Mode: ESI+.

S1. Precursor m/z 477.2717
> 30 % | 116.0708 [C5H10NO2+]	120.0810 [C8H10N+]	187.1443 [C9H19N2O2+]	215.1394 [C10H19N2O3+]	263.1394 [C14H19N2O3+]
5–30 % | 70.0655 [C4H8N+]	86.0966 [C5H12N+]	101.0711 [C4H9N2O+]	121.0843	188.1478	264.1430	362.2079 [C19H28N3O4+]
≤ 5 % | 216.1430
Interpretation: Ion C24H37N4O6+, likely [M+H]+ of C24H36N4O6; structure open. It comes off at 2.7 min.
Ranked candidates for C24H36N4O6 [M+H]+: 19% CCC(C)C(NC(=O)C(N)C(C)O)C(=O)NC(Cc1ccccc1)C(=O)N1CCCC1C(=O)O (in silico) | 3% CC(C)CC(NC(=O)C(N)C(C)O)C(=O)NC(Cc1ccccc1)C(=O)N1CCCC1C(=O)O (in silico) | 78% something else

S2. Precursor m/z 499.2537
> 30 % | 120.0810 [C8H10N+]	188.0685 [C9H11NNaO2+]	211.1055 [C8H16N2NaO3+]	358.1742 [C17H25N3NaO4+]	455.2274 [C22H32N4NaO5+]	499.2534 [precursor]
5–30 % | 70.0656 [C4H8N+]	72.0812 [C4H10N+]	84.0810 [C5H10N+]	86.0967 [C5H12N+]	96.0422 [C3H7NNaO+]	100.0759 [C5H10NO+]	116.0708 [C5H10NO2+]	138.0528 [C5H9NNaO2+]	142.0478 [C4H9NNaO3+]	165.1000 [C7H14N2NaO+]	177.0549 [C10H9O3+]	177.1025 [C10H13N2O+]	209.1263 [C9H18N2NaO2+]	234.1127 [C13H16NO3+]	255.1327 [C10H20N2NaO4+]	285.1222 [C14H18N2NaO3+]	301.1522 [C15H22N2NaO3+]	312.1689 [C16H23N3NaO2+]	359.1778	402.2008 [C19H29N3NaO5+]	403.2043	456.2300
≤ 5 % | 81.0701 [C6H9+]	110.0714 [C5H8N3+]	126.0223	145.0286 [C9H5O2+]	157.1088 [C6H13N4O+]	206.1178 [C12H16NO2+]	322.2134 [C17H28N3O3+]	340.1643 [C17H23N3NaO3+]
Interpretation: Ion C24H36N4NaO6+, likely [M+Na]+ of C24H36N4O6; structure open. It comes off at 2.7 min.
Ranked candidates for C24H36N4O6 [M+Na]+: 10% CCC(C)C(N)C(=O)NC(C(=O)NC(Cc1ccccc1)C(=O)N1CCCC1C(=O)O)C(C)O (in silico) | 4% CCC(C)C(NC(=O)C(N)C(C)O)C(=O)NC(Cc1ccccc1)C(=O)N1CCCC1C(=O)O (in silico) | 86% something else

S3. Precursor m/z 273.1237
> 30 % | 84.0810 [C5H10N+]	162.0552 [C9H8NO2+]	273.1237 [precursor]
≤ 5 % | 85.0844	86.0966 [C5H12N+]
Interpretation: Ion C15H17N2O3+, likely [M+H]+ of C15H16N2O3; structure open. It comes off at 2.7 min.

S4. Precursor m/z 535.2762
> 30 % | 86.0966 [C5H12N+]	116.0708 [C5H10NO2+]	120.0810 [C8H10N+]	132.0657 [C5H10NO3+]	245.1499 [C11H21N2O4+]	263.1394 [C14H19N2O3+]	273.1448 [C12H21N2O5+]
5–30 % | 70.0655 [C4H8N+]	86.0602 [C4H8NO+]	121.0843	159.0767 [C6H11N2O3+]	246.1534	264.1431	274.1484
Interpretation: Ion formula C26H39N4O8+; adduct and structure open. It comes off at 2.7 min.

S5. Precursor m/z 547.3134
> 30 % | 100.0758 [C5H10NO+]	116.0708 [C5H10NO2+]	120.0810 [C8H10N+]	146.0814 [C6H12NO3+]	239.1757 [C13H23N2O2+]	259.1656 [C12H23N2O4+]	263.1393 [C14H19N2O3+]	287.1605 [C13H23N2O5+]
5–30 % | 70.0655 [C4H8N+]	86.0966 [C5H12N+]	126.0221	126.0915 [C7H12NO+]	144.1021 [C7H14NO2+]	208.0640	240.1792	267.1707 [C14H23N2O3+]
≤ 5 % | 257.1864 [C13H25N2O3+]
Interpretation: Ion C28H43N4O7+, likely [M+H]+ of C28H42N4O7; structure open. It comes off at 2.7 min.

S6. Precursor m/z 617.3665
> 30 % | 70.0655 [C4H8N+]	244.1296 [C10H18N3O4+]
5–30 % | 86.0966 [C5H12N+]	120.0809 [C8H10N+]	130.0501 [C5H8NO3+]	147.0766 [C5H11N2O3+]	227.1029 [C10H15N2O4+]	233.1651 [C14H21N2O+]	245.1333	261.1601 [C15H21N2O2+]
Interpretation: Ion formula C31H49N6O7+; adduct and structure open. It comes off at 2.8 min.

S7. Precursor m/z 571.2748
> 30 % | 70.0655 [C4H8N+]	86.0967 [C5H12N+]	188.0683 [C9H11NNaO2+]	215.1394 [C10H19N2O3+]	301.1527 [C15H22N2NaO3+]	312.1920 [C15H26N3O4+]	398.2057 [C20H29N3NaO4+]
5–30 % | 72.0811 [C4H10N+]	84.0810 [C5H10N+]	98.0603 [C5H8NO+]	109.1015 [C8H13+]	110.0714 [C5H8N3+]	116.0706 [C5H10NO2+]	120.0809 [C8H10N+]	121.1015	124.0372 [C4H7NNaO2+]	126.0223	126.0551 [C6H8NO2+]	138.0526 [C5H9NNaO2+]	163.1122 [C11H15O+]	168.0635 [C6H11NNaO3+]	198.0528 [C10H9NNaO2+]	206.1177 [C12H16NO2+]	229.1554 [C11H21N2O3+]	229.2548	283.1272 [C11H20N2NaO5+]	285.1215 [C14H18N2NaO3+]	302.1559	358.1743 [C17H25N3NaO4+]	399.2100	430.1968	449.3421	455.2271 [C22H32N4NaO5+]	527.2455	571.2755 [precursor]
≤ 5 % | 180.1014 [C10H14NO2+]
Interpretation: Ion C27H40N4NaO8+, likely [M+Na]+ of C27H40N4O8; structure open. Likely class: Carboxylic acids and derivatives. Another ion of the same compound would help confirm this. It comes off at 2.8 min.

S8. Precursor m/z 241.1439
> 30 % | 69.0339 [C4H5O+]	69.0703 [C5H9+]	93.0700 [C7H9+]	95.0856 [C7H11+]	111.0806 [C7H11O+]	129.0548 [C6H9O3+]	129.0911 [C7H13O2+]	157.0862 [C8H13O3+]	195.1381 [C12H19O2+]	241.1438 [precursor]
5–30 % | 55.0548 [C4H7+]	67.0547 [C5H7+]	81.0701 [C6H9+]	83.0494 [C5H7O+]	83.0858 [C6H11+]	85.0650 [C5H9O+]	87.0442 [C4H7O2+]	97.0649 [C6H9O+]	99.0806 [C6H11O+]	101.0599 [C5H9O2+]	107.0856 [C8H11+]	109.1014 [C8H13+]	115.0392 [C5H7O3+]	115.0755 [C6H11O2+]	121.0650 [C8H9O+]	121.1013	133.1014 [C10H13+]	135.1170 [C10H15+]	139.0755 [C8H11O2+]	143.0705 [C7H11O3+]	149.1328 [C11H17+]	151.1120 [C10H15O+]	159.1171 [C12H15+]	177.1276 [C12H17O+]	185.0810 [C9H13O4+]	223.1333 [C13H19O3+]
Interpretation: Ion C13H21O4+, likely [M+H]+ of C13H20O4; structure open. It comes off at 2.8 min.

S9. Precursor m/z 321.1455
> 30 % | 86.0966 [C5H12N+]	146.0603 [C9H8NO+]	162.0552 [C9H8NO2+]	275.1393 [C15H19N2O3+]
5–30 % | 69.0703 [C5H9+]	81.0701 [C6H9+]	93.0700 [C7H9+]	121.1013	147.0636	163.0585	180.1021 [C10H14NO2+]	190.0501 [C10H8NO3+]	257.1288 [C15H17N2O2+]	276.1431	285.1239 [C16H17N2O3+]	303.1346 [C16H19N2O4+]
≤ 5 % | 83.0494 [C5H7O+]	87.1000	95.0857 [C7H11+]	107.0858 [C8H11+]	109.1014 [C8H13+]	123.1170 [C9H15+]	132.1022 [C6H14NO2+]	207.0767 [C10H11N2O3+]
Interpretation: Ion C16H21N2O5+, likely [M+H]+ of C16H20N2O5; structure open. Likely class: Carboxylic acids and derivatives. It comes off at 2.8 min.

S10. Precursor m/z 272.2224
> 30 % | 254.2117 [C15H28NO2+]	272.2224 [precursor]
5–30 % | 67.0546 [C5H7+]	72.0812 [C4H10N+]	81.0701 [C6H9+]	93.0700 [C7H9+]	95.0857 [C7H11+]	97.0651 [C6H9O+]	107.0858 [C8H11+]	109.1013 [C8H13+]	131.0857 [C10H11+]	147.1168 [C11H15+]	173.1328 [C13H17+]	191.1432 [C13H19O+]	195.1379 [C12H19O2+]	209.1540 [C13H21O2+]	219.1383	222.1855 [C14H24NO+]	227.0405	228.0485	237.1489	255.1595	255.2149
≤ 5 % | 69.0703 [C5H9+]	70.0656 [C4H8N+]	84.0810 [C5H10N+]	119.0857 [C9H11+]	121.1015	123.0806 [C8H11O+]	133.1014 [C10H13+]	145.1014 [C11H13+]	149.1327 [C11H17+]	159.1172 [C12H15+]	183.0654	201.1274	244.0431
Interpretation: Ion C15H30NO3+, likely [M+H]+ of C15H29NO3; structure open. It comes off at 2.9 min.
Ranked candidates for C15H29NO3 [M+H]+: 40% COC(=O)CCCCCCCC1CCC(O)C(C)N1 | 60% something else

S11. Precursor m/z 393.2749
> 30 % | 70.0655 [C4H8N+]	72.0812 [C4H10N+]	81.0702 [C6H9+]	93.0701 [C7H9+]	95.0857 [C7H11+]	121.0650 [C8H9O+]	357.2540 [C22H33N2O2+]	377.2806
5–30 % | 67.0547 [C5H7+]	79.0545 [C6H7+]	85.0650 [C5H9O+]	91.0544 [C7H7+]	95.0493 [C6H7O+]	97.0651 [C6H9O+]	105.0701 [C8H9+]	107.0858 [C8H11+]	109.0651 [C7H9O+]	109.1014 [C8H13+]	119.0858 [C9H11+]	121.1014	123.0808 [C8H11O+]	123.1171 [C9H15+]	130.0654 [C9H8N+]	133.1014 [C10H13+]	135.1172 [C10H15+]	147.0807 [C10H11O+]	147.1172 [C11H15+]	149.0236 [C8H5O3+]	202.1077 [C9H16NO4+]	251.1440	255.1132	269.1540	340.2276 [C22H30NO2+]	359.2703	375.2650 [C22H35N2O3+]	393.2751 [precursor]
Interpretation: Ion formula probably C22H37N2O4+. It comes off at 2.9 min.

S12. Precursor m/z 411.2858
> 30 % | 70.0656 [C4H8N+]	72.0812 [C4H10N+]	120.0809 [C8H10N+]	393.2757 [C22H37N2O4+]	395.2909
5–30 % | 67.0546 [C5H7+]	79.0546 [C6H7+]	81.0702 [C6H9+]	87.0919 [C4H11N2+]	88.0758 [C4H10NO+]	93.0700 [C7H9+]	95.0493 [C6H7O+]	95.0857 [C7H11+]	107.0856 [C8H11+]	109.1014 [C8H13+]	110.0713	119.0858 [C9H11+]	121.1014	126.0222	133.1013 [C10H13+]	145.1015 [C11H13+]	147.0807 [C10H11O+]	149.0961 [C10H13O+]	156.0770	166.0864 [C9H12NO2+]	177.0549 [C10H9O3+]	219.1497 [C13H19N2O+]	243.1747	247.1443	271.1694	360.2537	375.2646 [C22H35N2O3+]	377.2806	393.2254	394.2794	411.2852 [precursor]
Interpretation: Ion formula probably C22H39N2O5+. Another ion of the same compound would help confirm this. It comes off at 2.9 min.

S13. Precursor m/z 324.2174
> 30 % | 86.0966 [C5H12N+]	132.1021 [C6H14NO2+]	133.1013 [C10H13+]	147.1170 [C11H15+]
5–30 % | 79.0545 [C6H7+]	81.0701 [C6H9+]	87.0999	91.0543 [C7H7+]	93.0700 [C7H9+]	105.0700 [C8H9+]	109.0649 [C7H9O+]	119.0857 [C9H11+]	128.1071 [C7H14NO+]	131.0857 [C10H11+]	134.1046	149.0963 [C10H13O+]	151.0755 [C9H11O2+]	151.1119 [C10H15O+]	157.1013 [C12H13+]	175.1119 [C12H15O+]	193.1225 [C12H17O2+]	260.2011 [C17H26NO+]	278.2117 [C17H28NO2+]	306.2067 [C18H28NO3+]	324.2172 [precursor]
≤ 5 % | 69.0703 [C5H9+]	83.0493 [C5H7O+]	107.0856 [C8H11+]	121.1013	129.0700 [C10H9+]	148.1203	160.0758 [C10H10NO+]
Interpretation: JA-L-Ile, CCC=CCC1C(=O)CCC1CC(=O)NC(C(=O)O)C(C)CC or a close isomer (C18H29NO4, [M+H]+). It comes off at 2.9 min.
Ranked candidates for C18H29NO4 [M+H]+: 92% JA-L-Ile, CCC=CCC1C(=O)CCC1CC(=O)NC(C(=O)O)C(C)CC | 3% CCC=CCC1C(=O)CCC1CC(=O)NC(CC(C)C)C(=O)O | 5% something else

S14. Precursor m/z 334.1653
> 30 % | 133.0650 [C9H9O+]	281.1176 [C18H17O3+]
5–30 % | 107.0493 [C7H7O+]	145.0650 [C10H9O+]	187.0756 [C12H11O2+]	205.0862 [C12H13O3+]	263.1070 [C18H15O2+]	282.1209
≤ 5 % | 134.0683	161.0599 [C10H9O2+]	239.1070 [C16H15O2+]
Interpretation: Ion C18H24NO5+, likely [M+NH4]+ of C18H20O5; structure open. It comes off at 2.9 min.

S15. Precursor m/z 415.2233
> 30 % | 72.0812 [C4H10N+]	137.0599 [C8H9O2+]	220.1335 [C13H18NO2+]	237.1600 [C13H21N2O2+]	250.1441 [C14H20NO3+]	267.1706 [C14H23N2O3+]
5–30 % | 107.0492 [C7H7O+]	149.0600 [C9H9O2+]	179.0704 [C10H11O3+]	221.1371	238.1635	251.1476	268.1742	415.2233 [precursor]
≤ 5 % | 86.0966 [C5H12N+]	219.1495 [C13H19N2O+]	249.1603 [C14H21N2O2+]
Interpretation: Ion C23H31N2O5+, likely [M+H]+ of C23H30N2O5; structure open. Likely class: Phenols. It comes off at 2.9 min.
Ranked candidates for C23H30N2O5 [M+H]+: 21% COc1cc(CCC(=O)NCCCCNC(=O)CCc2ccc(O)cc2)ccc1O (in silico) | 79% something else

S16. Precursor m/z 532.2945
> 30 % | 126.0221 [C2H8NO3S+]
5–30 % | 81.0702 [C6H9+]	95.0857 [C7H11+]	121.1014	133.1014 [C10H13+]	145.1013 [C11H13+]	157.1015 [C12H13+]	159.1171 [C12H15+]	196.0276 [C5H10NO5S+]	208.0641 [C7H14NO4S+]	211.1484 [C16H19+]	253.1590 [C18H21O+]	253.1955 [C19H25+]	293.2265	317.2267 [C24H29+]	335.2373 [C24H31O+]	336.2408	353.2480 [C24H33O2+]	478.2627 [C26H40NO5S+]
≤ 5 % | 107.0857 [C8H11+]	109.1014 [C8H13+]	119.0857 [C9H11+]	131.0858 [C10H11+]	147.1170 [C11H15+]	197.1328 [C15H17+]	199.1482 [C15H19+]	225.1642 [C17H21+]	283.2422 [C21H31+]
Interpretation: Ion C26H46NO8S+, likely [M+H]+ of C26H45NO8S; structure open. Likely class: Steroids and steroid derivatives. It comes off at 2.9 min.
Ranked candidates for C26H45NO8S [M+H]+: 4% CC(CCC(=O)NCCS(=O)(=O)O)C1CCC2(O)C3C(O)CC4CC(O)CC(O)C4(C)C3CCC12C | 3% CC(CCC(=O)NCCS(=O)(=O)O)C1CCC2C3C(O)C(O)C4CC(O)CCC4(C)C3CC(O)C12C (in silico) | 3% CC(CCC(=O)NCCS(=O)(=O)O)C1C(O)CC2C3C(O)C(O)C4CC(O)CCC4(C)C3CCC21C (in silico) | 90% something else

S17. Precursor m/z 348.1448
> 30 % | 107.0493 [C7H7O+]	225.0914 [C15H13O2+]	267.1020 [C17H15O3+]	285.1125 [C17H17O4+]
5–30 % | 69.0703 [C5H9+]	81.0701 [C6H9+]	85.0650 [C5H9O+]	93.0701 [C7H9+]	95.0857 [C7H11+]	107.0857 [C8H11+]	108.0527	109.1013 [C8H13+]	121.1014	135.1170 [C10H15+]	142.0865	173.0600 [C11H9O2+]	189.0548 [C11H9O3+]	226.0947	268.1055	277.2166	286.1160	295.0970 [C18H15O4+]	295.2272
≤ 5 % | 67.0547 [C5H7+]	71.0496 [C4H7O+]	83.0858 [C6H11+]	133.1013 [C10H13+]	149.1327 [C11H17+]	249.0915 [C17H13O2+]
Interpretation: Ion C18H22NO6+, likely [M+NH4]+ of C18H18O6; structure open. It comes off at 2.9 min.

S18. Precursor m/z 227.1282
> 30 % | 107.0857 [C8H11+]	111.0806 [C7H11O+]	153.0913 [C9H13O2+]	169.0862 [C9H13O3+]	195.1017 [C11H15O3+]
5–30 % | 79.0545 [C6H7+]	81.0701 [C6H9+]	83.0858 [C6H11+]	91.0544 [C7H7+]	93.0700 [C7H9+]	95.0493 [C6H7O+]	95.0857 [C7H11+]	101.0236 [C4H5O3+]	109.0650 [C7H9O+]	109.1014 [C8H13+]	112.0839	119.0855 [C9H11+]	121.1013	123.0805 [C8H11O+]	125.0963 [C8H13O+]	135.0806 [C9H11O+]	137.0599 [C8H9O2+]	137.1328 [C10H17+]	139.1120 [C9H15O+]	145.1013 [C11H13+]	147.1171 [C11H15+]	149.0601 [C9H9O2+]	149.0964 [C10H13O+]	151.0755 [C9H11O2+]	154.0944	155.0703 [C8H11O3+]	163.1120 [C11H15O+]	170.0894	185.1174 [C10H17O3+]	196.1052	227.1282 [precursor]
Interpretation: Ion C12H19O4+, likely [M+H]+ of C12H18O4; structure open. It comes off at 3.0 min.

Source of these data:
Sample origin: Mus musculus
Instrument: Q Exactive
Material: feces
Method: C18 positive mode DDA Q Exactive
Dataset: Maternal Infant Mouse Antibiotics
Repository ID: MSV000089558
